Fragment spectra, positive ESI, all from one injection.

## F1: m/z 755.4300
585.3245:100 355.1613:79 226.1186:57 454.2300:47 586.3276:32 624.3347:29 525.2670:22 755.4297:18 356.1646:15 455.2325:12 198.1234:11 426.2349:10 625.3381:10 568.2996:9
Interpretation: Ion C34H59N8O11+, likely [M+H]+ of C34H58N8O11; structure open. tR 241 s.
Assigned peaks: 198.1234 = C9H16N3O2+; 226.1186 = C10H16N3O3+; 624.3347 = C28H46N7O9+; 755.4297 = C34H59N8O11+ precursor

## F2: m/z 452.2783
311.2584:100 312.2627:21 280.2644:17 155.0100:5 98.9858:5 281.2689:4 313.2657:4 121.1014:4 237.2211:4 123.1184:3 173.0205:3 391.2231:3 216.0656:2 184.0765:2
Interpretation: Fragments are those of a lysophosphatidylethanolamine. Mass fits LPE 16:1, C21H42NO7P, as [M+H]+. Double-bond position and branching are not determined. tR 394 s.
Assigned peaks: 155.0100 = C3H8O5P+; 280.2644 = C18H34NO+; 311.2584 = C19H35O3+

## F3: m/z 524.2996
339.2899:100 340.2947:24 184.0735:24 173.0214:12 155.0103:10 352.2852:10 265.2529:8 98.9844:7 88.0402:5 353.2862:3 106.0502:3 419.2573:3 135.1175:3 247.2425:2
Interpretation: Level 3: C24H46NO9P | [M+H]+ | LPS 18:1 or isomer. (lysophosphatidylserine). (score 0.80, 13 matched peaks). tR 423 s.
Assigned peaks: 88.0402 = C3H6NO2+; 98.9844 = H4O4P+; 106.0502 = C3H8NO3+; 155.0103 = C3H8O5P+; 173.0214 = C3H10O6P+; 265.2529 = C18H33O+; 339.2899 = C21H39O3+; 352.2852 = C21H38NO3+

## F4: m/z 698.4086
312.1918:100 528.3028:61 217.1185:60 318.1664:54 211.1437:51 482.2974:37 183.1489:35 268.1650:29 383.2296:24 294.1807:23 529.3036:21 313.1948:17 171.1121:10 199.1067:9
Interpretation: Ion C32H56N7O10+, likely [M+H]+ of C32H55N7O10; structure open. Likely class: Polypeptides. tR 205 s.
Assigned peaks: 171.1121 = C8H15N2O2+; 183.1489 = C10H19N2O+; 211.1437 = C11H19N2O2+; 217.1185 = C9H17N2O4+; 268.1650 = C13H22N3O3+; 294.1807 = C15H24N3O3+; 528.3028 = C24H42N5O8+

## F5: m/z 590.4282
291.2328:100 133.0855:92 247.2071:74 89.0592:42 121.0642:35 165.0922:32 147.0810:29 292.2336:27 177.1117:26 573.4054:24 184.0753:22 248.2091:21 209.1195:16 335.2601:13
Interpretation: Ion formula C31H60NO9+; adduct and structure open. Likely class: Benzene and substituted derivatives. tR 460 s.
Assigned peaks: 121.0642 = C8H9O+; 147.0810 = C10H11O+; 184.0753 = C12H10NO+; 209.1195 = C15H15N+•; 247.2071 = C17H27O+; 291.2328 = C19H31O2+

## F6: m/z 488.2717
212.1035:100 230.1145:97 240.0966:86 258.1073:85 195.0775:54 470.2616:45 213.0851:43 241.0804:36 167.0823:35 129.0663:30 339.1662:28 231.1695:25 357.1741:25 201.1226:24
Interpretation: Ion C21H38N5O8+, likely [M+H]+ of C21H37N5O8; structure open. tR 185 s.
Chance of each structure for C21H37N5O8 [M+H]+: CC(C)CC(NC(=O)C(NC(=O)C(CCC(=O)O)NC(=O)C(N)CCC(N)=O)C(C)C)C(=O)O (in silico), p=8%; CCC(C)C(NC(=O)C(NC(=O)C(CCC(=O)O)NC(=O)C(N)CCC(N)=O)C(C)C)C(=O)O (in silico), p=5%; none of these, p=87%
Assigned peaks: 129.0663 = C5H9N2O2+; 167.0823 = C8H11N2O2+; 195.0775 = C9H11N2O3+; 212.1035 = C9H14N3O3+; 230.1145 = C9H16N3O4+; 258.1073 = C10H16N3O5+; 339.1662 = C15H23N4O5+; 470.2616 = C21H36N5O7+ (loss of H2O)

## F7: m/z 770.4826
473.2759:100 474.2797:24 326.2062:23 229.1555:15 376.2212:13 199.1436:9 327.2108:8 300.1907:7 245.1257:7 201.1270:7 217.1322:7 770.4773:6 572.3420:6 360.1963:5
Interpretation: Ion C40H64N7O8+, likely [M+H]+ of C40H63N7O8; structure open. Likely class: Polypeptides. tR 287 s.
Chance of each structure for C40H63N7O8 [M+H]+: CC(C)CC(NC(=O)C(Cc1ccccc1)NC(=O)C1CCCN1C(=O)C1CCCN1C(=O)C(NC(=O)C(NC(=O)C(N)C(C)C)C(C)C)C(C)C)C(=O)O (in silico), p=15%; none of these, p=85%
Assigned peaks: 199.1436 = C10H19N2O2+; 201.1270 = C14H17O+; 229.1555 = C11H21N2O3+; 245.1257 = C9H17N4O4+; 360.1963 = C24H26NO2+; 473.2759 = C25H37N4O5+; 770.4773 = C40H64N7O8+ precursor

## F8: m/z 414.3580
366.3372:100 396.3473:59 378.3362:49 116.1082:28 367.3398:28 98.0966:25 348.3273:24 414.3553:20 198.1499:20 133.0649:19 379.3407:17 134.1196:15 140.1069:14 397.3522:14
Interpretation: Ion formula C24H48NO4+; adduct and structure open. tR 401 s.
Assigned peaks: 98.0966 = C6H12N+; 133.0649 = C9H9O+; 140.1069 = C8H14NO+; 198.1499 = C11H20NO2+; 348.3273 = C23H42NO+ (loss of CH6O3); 366.3372 = C23H44NO2+ (loss of CH4O2); 378.3362 = C24H44NO2+ (loss of 2 H2O); 396.3473 = C24H46NO3+ (loss of H2O); 414.3553 = C24H48NO4+ precursor

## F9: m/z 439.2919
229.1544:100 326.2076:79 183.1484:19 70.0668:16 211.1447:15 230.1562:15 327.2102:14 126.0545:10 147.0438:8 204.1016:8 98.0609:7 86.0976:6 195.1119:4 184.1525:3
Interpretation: Ion C22H39N4O5+, likely [M+H]+ of C22H38N4O5; structure open. Likely class: Polypeptides. tR 228 s.
Chance of each structure for C22H38N4O5 [M+H]+: CC(C)CC(N)C(=O)N1CCCC1C(=O)N1CCCC1C(=O)NC(CC(C)C)C(=O)O, p=9%; CCC(C)C(N)C(=O)N1CCCC1C(=O)N1CCCC1C(=O)NC(CC(C)C)C(=O)O (in silico), p=7%; CCC(C)C(NC(=O)C1CCCN1C(=O)C1CCCN1C(=O)C(N)CC(C)C)C(=O)O (in silico), p=4%; CCC(C)C(N)C(=O)N1CCCC1C(=O)N1CCCC1C(=O)NC(C(=O)O)C(C)CC (in silico), p=4%; none of these, p=76%
Assigned peaks: 98.0609 = C5H8NO+; 126.0545 = C6H8NO2+; 147.0438 = C9H7O2+; 183.1484 = C10H19N2O+; 195.1119 = C10H15N2O2+; 204.1016 = C12H14NO2+; 211.1447 = C11H19N2O2+; 229.1544 = C11H21N2O3+; 326.2076 = C16H28N3O4+

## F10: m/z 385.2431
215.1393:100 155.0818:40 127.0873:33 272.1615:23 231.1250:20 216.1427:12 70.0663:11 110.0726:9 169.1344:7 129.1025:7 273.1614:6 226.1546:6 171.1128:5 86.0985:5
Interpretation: Ion C18H33N4O5+, likely [M+H]+ of C18H32N4O5; structure open. Likely class: Polypeptides. tR 196 s.
Chance of each structure for C18H32N4O5 [M+H]+: CCC(C)C(N)C(=O)NCC(=O)N1CCCC1C(=O)NC(C(=O)O)C(C)C (in silico), p=11%; CC(C)CC(N)C(=O)NCC(=O)N1CCCC1C(=O)NC(C(=O)O)C(C)C (in silico), p=11%; none of these, p=78%
Assigned peaks: 127.0873 = C6H11N2O+; 129.1025 = C6H13N2O+; 155.0818 = C7H11N2O2+; 169.1344 = C9H17N2O+; 171.1128 = C8H15N2O2+; 215.1393 = C10H19N2O3+; 226.1546 = C11H20N3O2+; 272.1615 = C12H22N3O4+; 273.1614 = C16H21N2O2+

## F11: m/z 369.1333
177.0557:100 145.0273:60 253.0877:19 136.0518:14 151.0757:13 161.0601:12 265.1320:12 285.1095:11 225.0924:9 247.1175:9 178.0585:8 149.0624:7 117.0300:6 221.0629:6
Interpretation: C21H20O6, seen as [M+H]+. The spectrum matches curcumin, COc1cc(C=CC(=O)CC(=O)C=Cc2ccc(O)c(OC)c2)ccc1O (MSI level 2). The isomer COc1cc(C=CC(=O)C=C(O)C=Cc2ccc(O)c(OC)c2)ccc1O fits about as well. Compound class: Diarylheptanoids. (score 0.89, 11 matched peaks). tR 369 s.
Assigned peaks: 136.0518 = C8H8O2+•; 151.0757 = C9H11O2+; 161.0601 = C10H9O2+; 177.0557 = C10H9O3+; 225.0924 = C15H13O2+

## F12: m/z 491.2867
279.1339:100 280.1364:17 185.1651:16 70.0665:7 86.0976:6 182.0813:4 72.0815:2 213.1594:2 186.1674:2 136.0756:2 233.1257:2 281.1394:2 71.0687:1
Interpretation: Ion C25H39N4O6+, likely [M+H]+ of C25H38N4O6; structure open. tR 212 s.
Chance of each structure for C25H38N4O6 [M+H]+: CCC(C)C(NC(=O)C(N)C(C)C)C(=O)N1CCCC1C(=O)NC(Cc1ccc(O)cc1)C(=O)O (in silico), p=5%; CC(C)CC(N)C(=O)NC(C(=O)N1CCCC1C(=O)NC(Cc1ccc(O)cc1)C(=O)O)C(C)C (in silico), p=3%; CCC(C)C(N)C(=O)NC(C(=O)N1CCCC1C(=O)NC(Cc1ccc(O)cc1)C(=O)O)C(C)C (in silico), p=3%; CC(C)CC(NC(=O)C(N)C(C)C)C(=O)N1CCCC1C(=O)NC(Cc1ccc(O)cc1)C(=O)O (in silico), p=3%; none of these, p=86%
Assigned peaks: 182.0813 = C9H12NO3+; 185.1651 = C10H21N2O+; 279.1339 = C14H19N2O4+

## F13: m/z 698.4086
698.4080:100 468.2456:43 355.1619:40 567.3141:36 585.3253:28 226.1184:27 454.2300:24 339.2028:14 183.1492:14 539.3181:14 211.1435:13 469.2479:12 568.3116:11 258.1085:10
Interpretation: Ion C32H56N7O10+, likely [M+H]+ of C32H55N7O10; structure open. Likely class: Carboxylic acids and derivatives. tR 231 s.
Assigned peaks: 183.1492 = C10H19N2O+; 211.1435 = C11H19N2O2+; 226.1184 = C10H16N3O3+; 258.1085 = C10H16N3O5+; 454.2300 = C20H32N5O7+; 468.2456 = C21H34N5O7+; 539.3181 = C25H43N6O7+; 585.3253 = C26H45N6O9+; 698.4080 = C32H56N7O10+ precursor

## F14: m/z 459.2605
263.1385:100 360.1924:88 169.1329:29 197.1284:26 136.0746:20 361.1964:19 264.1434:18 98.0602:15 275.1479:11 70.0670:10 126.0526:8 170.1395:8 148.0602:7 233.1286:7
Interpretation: Ion C24H35N4O5+, likely [M+H]+ of C24H34N4O5; structure open. Likely class: Polypeptides. tR 225 s.
Chance of each structure for C24H34N4O5 [M+H]+: CC(C)C(N)C(=O)N1CCCC1C(=O)N1CCCC1C(=O)NC(Cc1ccccc1)C(=O)O (in silico), p=22%; none of these, p=78%
Assigned peaks: 98.0602 = C5H8NO+; 136.0746 = C6H8N4+•; 148.0602 = C5H10NO4+; 169.1329 = C9H17N2O+; 197.1284 = C10H17N2O2+; 233.1286 = C13H17N2O2+; 263.1385 = C14H19N2O3+; 360.1924 = C19H26N3O4+ (loss of C5H9NO)

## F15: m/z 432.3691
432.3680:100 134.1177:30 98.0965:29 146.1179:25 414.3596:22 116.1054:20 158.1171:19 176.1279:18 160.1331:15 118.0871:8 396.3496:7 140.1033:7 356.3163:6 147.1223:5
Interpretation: Ion formula probably C24H50NO5+. tR 386 s.
Assigned peaks: 98.0965 = C6H12N+; 118.0871 = C5H12NO2+; 134.1177 = C6H16NO2+; 146.1179 = C7H16NO2+; 158.1171 = C8H16NO2+; 160.1331 = C8H18NO2+; 176.1279 = C8H18NO3+; 356.3163 = C21H42NO3+ (loss of C3H8O2); 396.3496 = C24H46NO3+ (loss of 2 H2O); 414.3596 = C24H48NO4+ (loss of H2O); 432.3680 = C24H50NO5+ precursor

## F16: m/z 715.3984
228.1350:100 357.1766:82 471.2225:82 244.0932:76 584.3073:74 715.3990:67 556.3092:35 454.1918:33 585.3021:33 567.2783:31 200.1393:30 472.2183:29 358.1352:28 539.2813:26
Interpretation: Ion C31H55N8O11+, likely [M+H]+ of C31H54N8O11; structure open. tR 235 s.
Assigned peaks: 200.1393 = C9H18N3O2+; 228.1350 = C10H18N3O3+; 715.3990 = C31H55N8O11+ precursor

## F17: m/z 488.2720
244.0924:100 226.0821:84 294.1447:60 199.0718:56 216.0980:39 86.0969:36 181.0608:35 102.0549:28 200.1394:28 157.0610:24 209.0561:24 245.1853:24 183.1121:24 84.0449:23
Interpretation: Ion C21H38N5O8+, likely [M+H]+ of C21H37N5O8; structure open. Likely class: Polypeptides. tR 218 s.
Chance of each structure for C21H37N5O8 [M+H]+: CC(C)CC(NC(=O)C(CC(C)C)NC(=O)C(CC(N)=O)NC(=O)C(N)CCC(=O)O)C(=O)O (in silico), p=6%; CCC(C)C(NC(=O)C(CC(N)=O)NC(=O)C(N)CCC(=O)O)C(=O)NC(CC(C)C)C(=O)O (in silico), p=5%; CCC(C)C(NC(=O)C(CC(C)C)NC(=O)C(CC(N)=O)NC(=O)C(N)CCC(=O)O)C(=O)O (in silico), p=3%; none of these, p=86%
Assigned peaks: 84.0449 = C4H6NO+; 86.0969 = C5H12N+; 102.0549 = C4H8NO2+; 157.0610 = C6H9N2O3+; 181.0608 = C8H9N2O3+; 199.0718 = C8H11N2O4+; 200.1394 = C9H18N3O2+; 209.0561 = C9H9N2O4+; 216.0980 = C8H14N3O4+; 226.0821 = C9H12N3O4+; 244.0924 = C9H14N3O5+; 245.1853 = C12H25N2O3+; 294.1447 = C14H20N3O4+

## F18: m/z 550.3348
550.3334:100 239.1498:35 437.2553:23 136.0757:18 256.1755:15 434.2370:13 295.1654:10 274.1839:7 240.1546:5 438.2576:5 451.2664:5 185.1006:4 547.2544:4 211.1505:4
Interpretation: Ion C26H44N7O6+, likely [M+H]+ of C26H43N7O6; structure open. Likely class: Polypeptides. tR 192 s.
Chance of each structure for C26H43N7O6 [M+H]+: CC(C)CC(NC(=O)C(Cc1ccc(O)cc1)NC(=O)C(CCCN=C(N)N)NC(=O)C(N)C(C)C)C(=O)O, p=25%; CCC(C)C(NC(=O)C(Cc1ccc(O)cc1)NC(=O)C(CCCNC(=N)N)NC(=O)C(N)C(C)C)C(=O)O (in silico), p=9%; none of these, p=66%
Assigned peaks: 136.0757 = C8H10NO+; 437.2553 = C25H33N4O3+; 451.2664 = C21H35N6O5+ (loss of C5H9NO); 550.3334 = C26H44N7O6+ precursor

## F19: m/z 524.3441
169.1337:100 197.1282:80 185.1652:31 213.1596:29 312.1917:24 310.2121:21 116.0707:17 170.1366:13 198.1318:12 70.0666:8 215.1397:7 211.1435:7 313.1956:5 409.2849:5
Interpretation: Ion C26H46N5O6+, likely [M+H]+ of C26H45N5O6; structure open. Likely class: Polypeptides. tR 234 s.
Chance of each structure for C26H45N5O6 [M+H]+: CC(C)CC(NC(=O)C(N)C(C)C)C(=O)N1CCCC1C(=O)NC(C(=O)N1CCCC1C(=O)O)C(C)C, p=45%; CCC(C)C(NC(=O)C(N)C(C)C)C(=O)N1CCCC1C(=O)NC(C(=O)N1CCCC1C(=O)O)C(C)C (in silico), p=5%; none of these, p=50%
Assigned peaks: 116.0707 = C5H10NO2+; 169.1337 = C9H17N2O+; 185.1652 = C10H21N2O+; 197.1282 = C10H17N2O2+; 211.1435 = C11H19N2O2+; 213.1596 = C11H21N2O2+; 215.1397 = C10H19N2O3+; 310.2121 = C16H28N3O3+; 312.1917 = C15H26N3O4+

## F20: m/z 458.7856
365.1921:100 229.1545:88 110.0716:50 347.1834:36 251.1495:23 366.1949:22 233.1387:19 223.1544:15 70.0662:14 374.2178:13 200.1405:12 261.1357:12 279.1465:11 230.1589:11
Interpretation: Unknown. tR 277 s.

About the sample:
Source given for the study: food metagenome
Instrument: maXis
This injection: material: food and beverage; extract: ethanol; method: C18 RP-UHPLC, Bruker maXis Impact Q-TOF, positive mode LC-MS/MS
Data set: Global Foodomics dataset 3500
Tags: food
Accession: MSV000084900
